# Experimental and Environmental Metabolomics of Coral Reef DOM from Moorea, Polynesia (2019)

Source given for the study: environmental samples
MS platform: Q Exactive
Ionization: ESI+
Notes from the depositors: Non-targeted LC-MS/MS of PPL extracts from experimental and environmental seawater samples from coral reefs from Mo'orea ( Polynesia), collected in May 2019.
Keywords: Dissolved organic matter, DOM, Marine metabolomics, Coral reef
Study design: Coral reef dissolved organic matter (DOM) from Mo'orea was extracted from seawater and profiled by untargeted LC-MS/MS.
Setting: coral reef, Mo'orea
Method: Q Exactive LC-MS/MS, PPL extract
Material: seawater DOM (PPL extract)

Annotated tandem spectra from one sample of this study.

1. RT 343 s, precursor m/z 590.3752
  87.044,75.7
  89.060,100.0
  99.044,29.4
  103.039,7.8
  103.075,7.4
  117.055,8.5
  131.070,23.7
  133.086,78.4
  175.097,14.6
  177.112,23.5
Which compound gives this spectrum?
C26H56NO13+; most likely C26H52O13 as [M+NH4]+. No structure assigned.
Annotated peaks: m/z 87.044 C4H7O2+; m/z 89.060 C4H9O2+; m/z 99.044 C5H7O2+; m/z 103.039 C4H7O3+; m/z 103.075 C5H11O2+; m/z 117.055 C5H9O3+; m/z 131.070 C6H11O3+; m/z 133.086 C6H13O3+; m/z 175.097 C8H15O4+; m/z 177.112 C8H17O4+

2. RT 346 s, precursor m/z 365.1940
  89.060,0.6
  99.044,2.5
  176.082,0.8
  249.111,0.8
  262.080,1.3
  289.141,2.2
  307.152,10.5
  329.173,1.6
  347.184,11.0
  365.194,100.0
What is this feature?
C18H30NaO6+; most likely C18H30O6 as [M+Na]+. No structure assigned.
Annotated peaks: m/z 89.060 C4H9O2+; m/z 99.044 C5H7O2+; m/z 249.111 C12H18NaO4+; m/z 289.141 C15H22NaO4+ loss of C3H8O2; m/z 307.152 C15H24NaO5+ loss of C3H6O; m/z 347.184 C18H28NaO5+ loss of H2O; m/z 365.194 C18H30NaO6+ (precursor)
Structure candidates for C18H30O6 [M+Na]+, most likely first: 2,3-Dinor-TXB2 (LMFA03030003), CCCCCC(O)C=CC1OC(O)CC(O)C1CC=CCC(=O)O (6%); 2,3-Dinor-6-keto-prostaglandin F1 a, CCCCCC(O)C=CC1C(O)CC(O)C1CC(=O)CCC(=O)O (5%); something else (89%)

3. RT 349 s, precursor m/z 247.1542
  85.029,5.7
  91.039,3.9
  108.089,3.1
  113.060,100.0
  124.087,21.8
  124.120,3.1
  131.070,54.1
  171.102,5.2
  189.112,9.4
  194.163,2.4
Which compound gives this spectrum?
C12H23O5+; most likely C12H22O5 as [M+H]+. No structure assigned.
Annotated peaks: m/z 85.029 C4H5O2+; m/z 113.060 C6H9O2+; m/z 131.070 C6H11O3+; m/z 171.102 C9H15O3+ loss of C3H8O2; m/z 189.112 C9H17O4+ loss of C3H6O

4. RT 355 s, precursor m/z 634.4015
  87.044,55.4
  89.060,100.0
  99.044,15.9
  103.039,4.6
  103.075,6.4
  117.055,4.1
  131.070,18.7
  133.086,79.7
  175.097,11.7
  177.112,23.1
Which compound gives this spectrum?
C28H60NO14+; most likely C28H56O14 as [M+NH4]+. No structure assigned.
Annotated peaks: m/z 87.044 C4H7O2+; m/z 89.060 C4H9O2+; m/z 99.044 C5H7O2+; m/z 103.039 C4H7O3+; m/z 103.075 C5H11O2+; m/z 117.055 C5H9O3+; m/z 131.070 C6H11O3+; m/z 133.086 C6H13O3+; m/z 175.097 C8H15O4+; m/z 177.112 C8H17O4+

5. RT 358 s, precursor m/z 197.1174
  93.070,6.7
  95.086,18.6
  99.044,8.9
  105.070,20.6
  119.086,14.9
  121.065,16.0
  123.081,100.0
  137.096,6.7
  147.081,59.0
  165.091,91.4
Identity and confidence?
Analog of Methyl jasmonate (CCC=CCC1C(=O)CCC1CC(=O)OC); mass difference -28.0313, -C2H4. (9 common, 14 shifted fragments) Likely C11H16O3, observed as [M+H]+. The formula is firmer than the structure.
Annotated peaks: m/z 93.070 C7H9+; m/z 95.086 C7H11+; m/z 105.070 C8H9+ loss of C3H8O3; m/z 119.086 C9H11+ loss of C2H6O3; m/z 121.065 C8H9O+ loss of C3H8O2; m/z 123.081 C8H11O+ loss of C3H6O2; m/z 137.096 C9H13O+ loss of C2H4O2; m/z 147.081 C10H11O+ loss of CH6O2; m/z 165.091 C10H13O2+ loss of CH4O
